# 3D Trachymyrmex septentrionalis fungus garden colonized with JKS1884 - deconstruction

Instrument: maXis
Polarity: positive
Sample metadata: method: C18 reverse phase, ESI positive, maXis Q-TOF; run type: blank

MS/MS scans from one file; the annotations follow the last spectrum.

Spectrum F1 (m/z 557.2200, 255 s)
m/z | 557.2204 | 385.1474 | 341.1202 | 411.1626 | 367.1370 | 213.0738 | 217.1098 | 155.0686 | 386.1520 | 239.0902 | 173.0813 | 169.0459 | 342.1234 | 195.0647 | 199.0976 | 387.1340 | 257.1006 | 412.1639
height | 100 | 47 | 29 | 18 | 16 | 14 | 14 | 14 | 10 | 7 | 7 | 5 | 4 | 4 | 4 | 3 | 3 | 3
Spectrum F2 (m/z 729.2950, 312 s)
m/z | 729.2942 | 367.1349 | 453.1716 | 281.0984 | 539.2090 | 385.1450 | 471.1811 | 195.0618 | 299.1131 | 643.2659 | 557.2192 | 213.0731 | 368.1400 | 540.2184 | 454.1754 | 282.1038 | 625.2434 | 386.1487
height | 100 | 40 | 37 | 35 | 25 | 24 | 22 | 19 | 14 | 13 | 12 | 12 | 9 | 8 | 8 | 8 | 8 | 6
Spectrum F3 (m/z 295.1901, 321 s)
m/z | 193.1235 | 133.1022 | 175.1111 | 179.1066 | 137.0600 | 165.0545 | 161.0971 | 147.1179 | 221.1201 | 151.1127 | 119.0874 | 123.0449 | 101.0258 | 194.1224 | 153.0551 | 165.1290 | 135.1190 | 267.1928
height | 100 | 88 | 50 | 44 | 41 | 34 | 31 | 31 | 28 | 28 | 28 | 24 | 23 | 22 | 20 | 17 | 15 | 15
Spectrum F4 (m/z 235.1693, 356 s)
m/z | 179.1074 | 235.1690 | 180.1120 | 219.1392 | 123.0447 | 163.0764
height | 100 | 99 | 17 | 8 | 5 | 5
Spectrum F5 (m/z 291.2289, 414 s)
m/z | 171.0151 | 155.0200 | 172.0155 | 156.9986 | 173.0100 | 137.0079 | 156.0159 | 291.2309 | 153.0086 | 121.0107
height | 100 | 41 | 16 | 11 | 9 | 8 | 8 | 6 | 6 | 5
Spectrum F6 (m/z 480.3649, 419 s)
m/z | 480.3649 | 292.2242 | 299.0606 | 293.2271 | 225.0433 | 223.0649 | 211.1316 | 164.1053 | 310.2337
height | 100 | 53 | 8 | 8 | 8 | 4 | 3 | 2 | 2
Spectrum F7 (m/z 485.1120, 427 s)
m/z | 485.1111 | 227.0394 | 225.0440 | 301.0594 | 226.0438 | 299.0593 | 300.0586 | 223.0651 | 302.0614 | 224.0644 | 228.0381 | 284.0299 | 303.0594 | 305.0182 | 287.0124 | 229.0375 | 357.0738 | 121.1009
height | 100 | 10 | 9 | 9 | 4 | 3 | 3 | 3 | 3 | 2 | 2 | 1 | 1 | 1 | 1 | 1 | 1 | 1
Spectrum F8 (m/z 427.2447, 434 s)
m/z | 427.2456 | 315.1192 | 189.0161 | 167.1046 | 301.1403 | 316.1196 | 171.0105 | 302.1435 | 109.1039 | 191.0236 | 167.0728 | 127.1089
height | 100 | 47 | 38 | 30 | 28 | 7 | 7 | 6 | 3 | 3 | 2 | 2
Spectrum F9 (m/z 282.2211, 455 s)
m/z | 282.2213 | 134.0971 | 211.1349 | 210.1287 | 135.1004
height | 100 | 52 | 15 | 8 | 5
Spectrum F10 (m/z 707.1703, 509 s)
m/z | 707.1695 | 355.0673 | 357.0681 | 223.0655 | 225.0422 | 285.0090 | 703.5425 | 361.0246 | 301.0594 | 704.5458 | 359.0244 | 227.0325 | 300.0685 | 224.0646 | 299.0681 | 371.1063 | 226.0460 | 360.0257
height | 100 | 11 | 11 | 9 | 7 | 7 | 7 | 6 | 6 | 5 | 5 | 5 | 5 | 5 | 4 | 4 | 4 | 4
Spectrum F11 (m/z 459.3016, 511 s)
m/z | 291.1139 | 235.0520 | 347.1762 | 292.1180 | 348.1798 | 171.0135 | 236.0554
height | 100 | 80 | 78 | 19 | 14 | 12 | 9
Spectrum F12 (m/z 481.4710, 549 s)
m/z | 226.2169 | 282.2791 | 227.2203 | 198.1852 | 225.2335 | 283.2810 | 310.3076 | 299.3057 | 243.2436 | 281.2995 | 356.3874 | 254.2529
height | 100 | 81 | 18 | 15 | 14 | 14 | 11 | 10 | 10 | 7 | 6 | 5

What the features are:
F1 (557.2200): Ion C24H38NaO13+, likely [M+Na]+ of C24H38O13; structure open. Likely class: Carboxylic acids and derivatives.
Assigned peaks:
557.2204 = precursor
411.1626 = C18H28NaO9+
385.1474 = C16H26NaO9+
367.1370 = C16H24NaO8+
341.1202 = C14H22NaO8+
257.1006 = C10H18NaO6+
239.0902 = C10H16NaO5+
213.0738 = C8H14NaO5+
199.0976 = C10H15O4+
195.0647 = C10H11O4+
173.0813 = C8H13O4+
155.0686 = C6H12NaO3+
Possible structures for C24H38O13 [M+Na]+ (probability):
O=C(O)CCCCC(=O)OCCOC(=O)CCCCC(=O)OCCOC(=O)CCCCC(=O)OCCO (in silico) (0.17)
not listed (0.83)
F2 (729.2950): Ion C32H50NaO17+, likely [M+Na]+ of C32H50O17; structure open. Likely class: Carboxylic acids and derivatives.
Assigned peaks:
729.2942 = precursor
557.2192 = C24H38NaO13+
539.2090 = C24H36NaO12+
453.1716 = C20H30NaO10+
385.1450 = C25H21O4+
299.1131 = C14H19O7+
281.0984 = C12H18NaO6+
213.0731 = C8H14NaO5+
Possible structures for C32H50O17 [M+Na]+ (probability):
CC(O)CC(=O)OC(C)CC(=O)OC(C)CC(=O)OC(C)CC(=O)OC(C)CC(=O)OC(C)CC(=O)OC(C)CC(=O)OC(C)CC(=O)O (in silico) (0.23)
not listed (0.77)
F3 (295.1901): The ion is C17H27O4+.
Assigned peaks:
193.1235 = C12H17O2+
179.1066 = C11H15O2+
175.1111 = C12H15O+
165.0545 = C9H9O3+
161.0971 = C11H13O+
153.0551 = C8H9O3+
151.1127 = C10H15O+
147.1179 = C11H15+
137.0600 = C8H9O2+
133.1022 = C10H13+
123.0449 = C7H7O2+
F4 (235.1693): 3,5-Ditert-butyl-4-hydroxybenzaldehyde, CC(C)(C)c1cc(C=O)cc(C(C)(C)C)c1O; C15H22O2, [M+H]+. No standard was run.
Assigned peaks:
235.1690 = precursor
219.1392 = C14H19O2+ loss of CH4
179.1074 = C11H15O2+ loss of C4H8
163.0764 = C10H11O2+ loss of C5H12
123.0447 = C7H7O2+
Possible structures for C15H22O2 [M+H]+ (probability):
3,5-Ditert-butyl-4-hydroxybenzaldehyde, CC(C)(C)c1cc(C=O)cc(C(C)(C)C)c1O (0.90)
3,5-Di-tert-butylsalicylaldehyde, CC(C)(C)c1cc(C=O)c(O)c(C(C)(C)C)c1 (0.05)
not listed (0.05)
F5 (291.2289): Unassigned.
F6 (480.3649): Ion C26H51NNaO5+, likely [M+Na]+ of C26H51NO5; structure open. Likely class: Fatty Acyls. This ion alone may not settle the call.
Assigned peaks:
480.3649 = precursor
292.2242 = C16H31NNaO2+
211.1316 = C10H20NaO3+
164.1053 = C8H15NNaO+
F7 (485.1120): The ion is C23H21F3N2NaO3S+. This ion alone may not settle the call.
Assigned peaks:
485.1111 = precursor
227.0394 = C11H6F2N2Na+
226.0438 = C12H7F2NNa+
121.1009 = C9H13+
F8 (427.2447): Ion C24H36NaO5+, likely [M+Na]+ of C24H36O5; structure open. Likely class: Benzene and substituted derivatives.
Assigned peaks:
427.2456 = precursor
315.1192 = C16H20NaO5+
301.1403 = C16H22NaO4+
189.0161 = C8H6NaO4+
167.1046 = C8H16NaO2+
Possible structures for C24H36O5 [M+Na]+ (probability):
CCCCC(CC)COC(=O)c1ccccc1C(=O)OCC(CC)CCC(C)=O (in silico) (0.08)
2-O-octanoyl 1-O-octyl benzene-1,2-dicarboxylate, CCCCCCCCOC(=O)c1ccccc1C(=O)OC(=O)CCCCCCC (0.05)
not listed (0.87)
F9 (282.2211): The ion is C20H28N+. Likely class: Benzene and substituted derivatives.
Assigned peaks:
282.2213 = precursor
211.1349 = C15H17N+•
210.1287 = C15H16N+ loss of C5H12
134.0971 = C9H12N+
F10 (707.1703): No annotation.
F11 (459.3016): Ion C28H44O3P+, likely [M+H]+ of C28H43O3P; structure open. Likely class: Benzene and substituted derivatives.
Assigned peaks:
347.1762 = C20H28O3P+
291.1139 = C16H20O3P+
235.0520 = C12H12O3P+
Possible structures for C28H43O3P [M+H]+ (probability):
bis(2,4-ditert-butylphenyl) hydrogen phosphite, CC(C)(C)c1ccc(OP(O)Oc2ccc(C(C)(C)C)cc2C(C)(C)C)c(C(C)(C)C)c1 (0.49)
bis(3,5-ditert-butylphenyl) hydrogen phosphite, CC(C)(C)c1cc(OP(O)Oc2cc(C(C)(C)C)cc(C(C)(C)C)c2)cc(C(C)(C)C)c1 (0.03)
bis(3,4-ditert-butylphenyl) hydrogen phosphite, CC(C)(C)c1ccc(OP(O)Oc2ccc(C(C)(C)C)c(C(C)(C)C)c2)cc1C(C)(C)C (0.03)
not listed (0.45)
F12 (481.4710): Ion C30H61N2O2+, likely [M+H]+ of C30H60N2O2; structure open.
Assigned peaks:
356.3874 = C23H50NO+
299.3057 = C18H39N2O+
282.2791 = C18H36NO+
243.2436 = C14H31N2O+
226.2169 = C14H28NO+
225.2335 = C14H29N2+
198.1852 = C12H24NO+
Possible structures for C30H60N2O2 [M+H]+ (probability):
CCCCCCCCCCCCCCCC(=O)NCCNC(=O)CCCCCCCCCCC (in silico) (0.18)
not listed (0.82)
